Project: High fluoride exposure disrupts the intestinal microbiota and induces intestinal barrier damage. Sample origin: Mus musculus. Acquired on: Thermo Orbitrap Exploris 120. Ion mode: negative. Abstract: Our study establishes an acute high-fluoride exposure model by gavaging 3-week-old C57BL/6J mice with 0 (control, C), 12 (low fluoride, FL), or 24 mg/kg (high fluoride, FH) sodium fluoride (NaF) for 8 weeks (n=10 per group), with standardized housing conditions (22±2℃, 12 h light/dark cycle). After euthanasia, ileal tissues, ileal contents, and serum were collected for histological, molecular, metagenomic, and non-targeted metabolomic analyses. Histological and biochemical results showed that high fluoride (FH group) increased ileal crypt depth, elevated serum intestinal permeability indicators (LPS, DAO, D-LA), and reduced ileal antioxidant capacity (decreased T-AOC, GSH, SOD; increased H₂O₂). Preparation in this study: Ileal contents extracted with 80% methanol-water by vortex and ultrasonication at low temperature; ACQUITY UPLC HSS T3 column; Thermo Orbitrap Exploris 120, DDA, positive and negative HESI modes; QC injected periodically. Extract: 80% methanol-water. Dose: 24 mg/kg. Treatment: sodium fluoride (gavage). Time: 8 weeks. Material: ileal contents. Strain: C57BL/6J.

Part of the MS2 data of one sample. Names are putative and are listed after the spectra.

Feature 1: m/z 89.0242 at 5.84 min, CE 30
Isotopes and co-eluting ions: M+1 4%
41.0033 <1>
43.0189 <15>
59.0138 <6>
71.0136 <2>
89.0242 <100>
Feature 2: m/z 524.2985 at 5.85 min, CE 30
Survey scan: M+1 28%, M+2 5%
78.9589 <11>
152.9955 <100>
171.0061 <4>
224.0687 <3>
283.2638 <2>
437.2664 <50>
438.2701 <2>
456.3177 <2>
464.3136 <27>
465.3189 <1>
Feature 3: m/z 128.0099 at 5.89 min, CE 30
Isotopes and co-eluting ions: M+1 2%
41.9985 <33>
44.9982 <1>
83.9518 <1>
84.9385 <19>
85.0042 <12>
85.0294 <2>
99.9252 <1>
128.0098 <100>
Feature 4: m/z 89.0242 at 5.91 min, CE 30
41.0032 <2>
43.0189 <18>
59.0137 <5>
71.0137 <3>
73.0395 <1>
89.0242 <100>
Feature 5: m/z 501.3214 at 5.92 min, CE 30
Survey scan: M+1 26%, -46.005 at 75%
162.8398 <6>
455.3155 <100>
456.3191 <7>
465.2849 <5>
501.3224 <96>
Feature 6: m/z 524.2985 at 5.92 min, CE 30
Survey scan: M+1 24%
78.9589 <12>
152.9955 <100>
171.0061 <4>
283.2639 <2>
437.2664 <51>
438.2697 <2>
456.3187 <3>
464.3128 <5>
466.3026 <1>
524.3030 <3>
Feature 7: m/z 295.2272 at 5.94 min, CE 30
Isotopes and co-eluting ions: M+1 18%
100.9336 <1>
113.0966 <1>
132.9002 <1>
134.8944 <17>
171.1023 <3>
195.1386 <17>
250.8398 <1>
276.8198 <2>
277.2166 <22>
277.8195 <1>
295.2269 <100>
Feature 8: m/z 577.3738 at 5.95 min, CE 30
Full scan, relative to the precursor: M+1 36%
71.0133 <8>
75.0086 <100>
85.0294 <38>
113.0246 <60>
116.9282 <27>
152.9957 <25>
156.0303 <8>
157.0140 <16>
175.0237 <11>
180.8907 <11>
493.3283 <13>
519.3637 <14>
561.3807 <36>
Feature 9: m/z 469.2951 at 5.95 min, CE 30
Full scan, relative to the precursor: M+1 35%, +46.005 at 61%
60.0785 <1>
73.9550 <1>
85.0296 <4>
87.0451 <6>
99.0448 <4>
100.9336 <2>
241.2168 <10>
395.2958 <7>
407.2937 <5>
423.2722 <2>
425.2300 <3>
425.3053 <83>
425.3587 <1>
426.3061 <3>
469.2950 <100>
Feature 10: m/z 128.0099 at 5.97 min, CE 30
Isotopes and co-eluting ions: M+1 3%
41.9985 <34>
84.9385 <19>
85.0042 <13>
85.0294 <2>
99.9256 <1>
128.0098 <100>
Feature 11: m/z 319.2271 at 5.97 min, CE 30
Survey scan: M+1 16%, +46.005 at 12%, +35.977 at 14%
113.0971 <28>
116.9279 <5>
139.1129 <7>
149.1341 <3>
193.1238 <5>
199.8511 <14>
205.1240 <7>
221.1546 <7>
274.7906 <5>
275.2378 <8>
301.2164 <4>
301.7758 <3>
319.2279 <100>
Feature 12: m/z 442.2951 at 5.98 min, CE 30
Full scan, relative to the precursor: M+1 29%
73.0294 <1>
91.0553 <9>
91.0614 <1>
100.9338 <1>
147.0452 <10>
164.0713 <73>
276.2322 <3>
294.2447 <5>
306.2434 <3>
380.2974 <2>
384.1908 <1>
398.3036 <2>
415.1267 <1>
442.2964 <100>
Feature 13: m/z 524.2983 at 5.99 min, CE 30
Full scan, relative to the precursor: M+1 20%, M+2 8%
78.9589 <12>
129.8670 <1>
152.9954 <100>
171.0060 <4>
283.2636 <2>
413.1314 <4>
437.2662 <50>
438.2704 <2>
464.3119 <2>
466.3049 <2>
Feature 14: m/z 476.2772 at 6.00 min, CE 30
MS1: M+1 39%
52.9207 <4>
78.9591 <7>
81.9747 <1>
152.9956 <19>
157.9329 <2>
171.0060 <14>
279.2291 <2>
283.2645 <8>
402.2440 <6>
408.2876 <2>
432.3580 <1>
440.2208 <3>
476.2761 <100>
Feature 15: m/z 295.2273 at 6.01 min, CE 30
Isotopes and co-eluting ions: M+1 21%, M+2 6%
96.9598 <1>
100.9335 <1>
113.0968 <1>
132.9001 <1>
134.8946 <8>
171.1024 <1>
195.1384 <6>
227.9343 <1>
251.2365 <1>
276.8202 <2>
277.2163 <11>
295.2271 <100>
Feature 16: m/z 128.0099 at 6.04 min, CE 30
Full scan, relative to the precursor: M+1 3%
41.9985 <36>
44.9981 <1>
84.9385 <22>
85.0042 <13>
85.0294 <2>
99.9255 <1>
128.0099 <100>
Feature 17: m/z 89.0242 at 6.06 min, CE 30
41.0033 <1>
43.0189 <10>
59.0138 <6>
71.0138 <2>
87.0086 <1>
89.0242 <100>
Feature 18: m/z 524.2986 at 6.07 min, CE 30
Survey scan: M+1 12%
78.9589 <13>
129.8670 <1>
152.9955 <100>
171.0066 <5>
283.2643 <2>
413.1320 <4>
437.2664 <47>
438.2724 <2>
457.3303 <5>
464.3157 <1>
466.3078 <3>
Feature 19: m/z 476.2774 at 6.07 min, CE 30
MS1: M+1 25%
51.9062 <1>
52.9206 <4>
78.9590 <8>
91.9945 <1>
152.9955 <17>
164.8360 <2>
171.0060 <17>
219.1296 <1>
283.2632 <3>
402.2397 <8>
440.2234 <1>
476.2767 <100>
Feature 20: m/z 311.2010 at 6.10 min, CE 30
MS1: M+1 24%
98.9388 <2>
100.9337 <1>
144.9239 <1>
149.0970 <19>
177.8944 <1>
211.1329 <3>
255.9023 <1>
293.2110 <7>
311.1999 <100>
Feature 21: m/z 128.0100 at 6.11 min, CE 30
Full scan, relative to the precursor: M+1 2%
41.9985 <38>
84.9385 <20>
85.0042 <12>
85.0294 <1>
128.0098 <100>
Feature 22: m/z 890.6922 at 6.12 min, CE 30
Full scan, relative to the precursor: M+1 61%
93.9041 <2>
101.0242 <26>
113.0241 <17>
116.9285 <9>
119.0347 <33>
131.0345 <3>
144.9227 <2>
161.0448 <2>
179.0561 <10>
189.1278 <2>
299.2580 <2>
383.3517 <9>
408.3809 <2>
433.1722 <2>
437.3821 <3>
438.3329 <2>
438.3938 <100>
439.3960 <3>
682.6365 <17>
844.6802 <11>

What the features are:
1 (89.0242): Composition C3H5O3-; not identified further. Estimated probability 1.00.
Fragment ions: 89.0242 C3H5O3- (precursor) | 71.0136 C3H3O2- | 59.0138 C2H3O2- | 43.0189 C2H3O- | 41.0033 C2HO-
2 (524.2985): [M-H]- of LPS 18:0, C24H48NO9P; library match, given at the level the spectrum supports. Branching and the place of the chain on the backbone are not determined.
Fragment ions: 437.2664 C21H42O7P- | 283.2638 C18H35O2- | 171.0061 C3H8O6P- | 152.9955 C3H6O5P- | 78.9589 O3P-
3 (128.0099): Composition C3H2N3O3-; not identified further. Estimated probability 1.00.
Fragment ions: 128.0098 C3H2N3O3- (precursor) | 85.0042 C2HN2O2- | 41.9985 CNO-
4 (89.0242): Composition C3H5O3-; not identified further. May be an in-source fragment. Estimated probability 1.00.
Fragment ions: 89.0242 C3H5O3- (precursor) | 71.0137 C3H3O2- | 59.0137 C2H3O2- | 43.0189 C2H3O- | 41.0032 C2HO-
5 (501.3214): Composition C30H45O6-; not identified further. Estimated probability 0.99.
Fragment ions: 501.3224 C30H45O6- (precursor) | 455.3155 C29H43O4-
6 (524.2985): Lipid LPS 18:0 (C24H48NO9P, [M-H]-), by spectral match.
Fragment ions: 524.3030 C24H47NO9P- (precursor) | 437.2664 C21H42O7P- | 283.2639 C18H35O2- | 171.0061 C3H8O6P- | 152.9955 C3H6O5P- | 78.9589 O3P-
7 (295.2272): Composition C18H31O3-; not identified further. May be an in-source fragment.
Fragment ions: 295.2269 C18H31O3- (precursor) | 277.2166 C18H29O2- | 195.1386 C12H19O2- | 171.1023 C9H15O3-
8 (577.3738): Ion C33H53O8-, likely [M-H]- of C33H54O8; structure open. Estimated probability 0.91.
Fragment ions: 175.0237 C6H7O6- | 157.0140 C6H5O5- | 113.0246 C5H5O3- | 85.0294 C4H5O2- | 75.0086 C2H3O3- | 71.0133 C3H3O2-
Possible structures for C33H54O8 [M-H]- (probability): CC(C)CC(=O)CC(C)C1CCC2C3CCC4CC(OC5OC(C(=O)O)C(O)C(O)C5O)CCC4(C)C3CCC12C, p=5% | CC(CCCC(C)(C)O)C1CCC2C3CC=C4CC(OC5OC(C(=O)O)C(O)C(O)C5O)CCC4(C)C3CCC12C (in silico), p=5% | none of these, p=90%
9 (469.2951): Composition C29H41O5-; not identified further.
Fragment ions: 469.2950 C29H41O5- (precursor) | 425.3053 C28H41O3- | 407.2937 C28H39O2- | 395.2958 C27H39O2- | 241.2168 C15H29O2- | 99.0448 C5H7O2- | 87.0451 C4H7O2- | 85.0296 C4H5O2-
10 (128.0099): Composition C3H2N3O3-; not identified further.
Fragment ions: 128.0098 C3H2N3O3- (precursor) | 85.0042 C2HN2O2- | 41.9985 CNO-
11 (319.2271): Ion C20H31O3-, likely [M-H]- of C20H32O3; structure open.
Fragment ions: 319.2279 C20H31O3- (precursor) | 301.2164 C20H29O2- | 275.2378 C19H31O- | 221.1546 C14H21O2- | 193.1238 C12H17O2- | 149.1341 C11H17- | 139.1129 C9H15O- | 113.0971 C7H13O-
12 (442.2951): Ion C27H40NO4-, likely [M-H]- of C27H41NO4; structure open.
Fragment ions: 442.2964 C27H40NO4- (precursor) | 164.0713 C9H10NO2- | 147.0452 C9H7O2- | 91.0553 C7H7-
13 (524.2983): [M-H]- of LPS 18:0, C24H48NO9P; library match, given at the level the spectrum supports. The spectrum gives chain length, not branching or attachment site.
Fragment ions: 437.2662 C21H42O7P- | 283.2636 C18H35O2- | 171.0060 C3H8O6P- | 152.9954 C3H6O5P- | 78.9589 O3P-
14 (476.2772): Composition C23H43NO7P-; not identified further. Estimated probability 0.91.
Fragment ions: 476.2761 C23H43NO7P- (precursor) | 283.2645 C18H35O2- | 171.0060 C3H8O6P- | 152.9956 C3H6O5P- | 78.9591 O3P-
15 (295.2273): Composition C18H31O3-; not identified further. Estimated probability 1.00.
Fragment ions: 295.2271 C18H31O3- (precursor) | 277.2163 C18H29O2- | 195.1384 C12H19O2- | 171.1024 C9H15O3- | 113.0968 C7H13O-
16 (128.0099): Composition C3H2N3O3-; not identified further.
Fragment ions: 128.0099 C3H2N3O3- (precursor) | 85.0042 C2HN2O2- | 41.9985 CNO-
17 (89.0242): Composition C3H5O3-; not identified further. May be an in-source fragment. Estimated probability 1.00.
Fragment ions: 89.0242 C3H5O3- (precursor) | 71.0138 C3H3O2- | 59.0138 C2H3O2- | 43.0189 C2H3O- | 41.0033 C2HO-
18 (524.2986): Lipid LPS 18:0 (C24H48NO9P, [M-H]-), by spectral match.
Fragment ions: 437.2664 C21H42O7P- | 283.2643 C18H35O2- | 171.0066 C3H8O6P- | 152.9955 C3H6O5P- | 78.9589 O3P-
19 (476.2774): Composition C23H43NO7P-; not identified further. Class: Glycerophospholipids. Estimated probability 0.91.
Fragment ions: 476.2767 C23H43NO7P- (precursor) | 402.2397 C20H37NO5P- | 283.2632 C18H35O2- | 171.0060 C3H8O6P- | 152.9955 C3H6O5P- | 78.9590 O3P-
20 (311.2010): Ion C21H27O2-, likely [M-H]- of C21H28O2; structure open. Class: Benzene and substituted derivatives. Estimated probability 0.96.
Fragment ions: 311.1999 C21H27O2- (precursor) | 149.0970 C10H13O-
Possible structures for C21H28O2 [M-H]- (probability): 2-[(3,5-diethyl-2-hydroxyphenyl)methyl]-4,6-diethylphenol, CCc1cc(CC)c(O)c(Cc2cc(CC)cc(CC)c2O)c1, p=10% | 4-tert-butyl-2-[(5-tert-butyl-2-hydroxyphenyl)methyl]phenol, CC(C)(C)c1ccc(O)c(Cc2cc(C(C)(C)C)ccc2O)c1, p=7% | 2-tert-butyl-6-[(3-tert-butyl-2-hydroxyphenyl)methyl]phenol, CC(C)(C)c1cccc(Cc2cccc(C(C)(C)C)c2O)c1O, p=5% | 2-tert-butyl-4-[(3-tert-butyl-4-hydroxyphenyl)methyl]phenol, CC(C)(C)c1cc(Cc2ccc(O)c(C(C)(C)C)c2)ccc1O, p=4% | Cc1cc(O)c(C(C)C)cc1Cc1cc(C(C)C)c(O)cc1C, p=4% | none of these, p=70%
21 (128.0100): Composition C3H2N3O3-; not identified further. Estimated probability 1.00.
Fragment ions: 128.0098 C3H2N3O3- (precursor) | 85.0042 C2HN2O2- | 41.9985 CNO-
22 (890.6922): Composition C49H96NO12-; not identified further. Estimated probability 0.99.
Fragment ions: 438.3938 C27H52NO3- | 383.3517 C24H47O3- | 179.0561 C6H11O6- | 119.0347 C4H7O4- | 113.0241 C5H5O3- | 101.0242 C4H5O3-
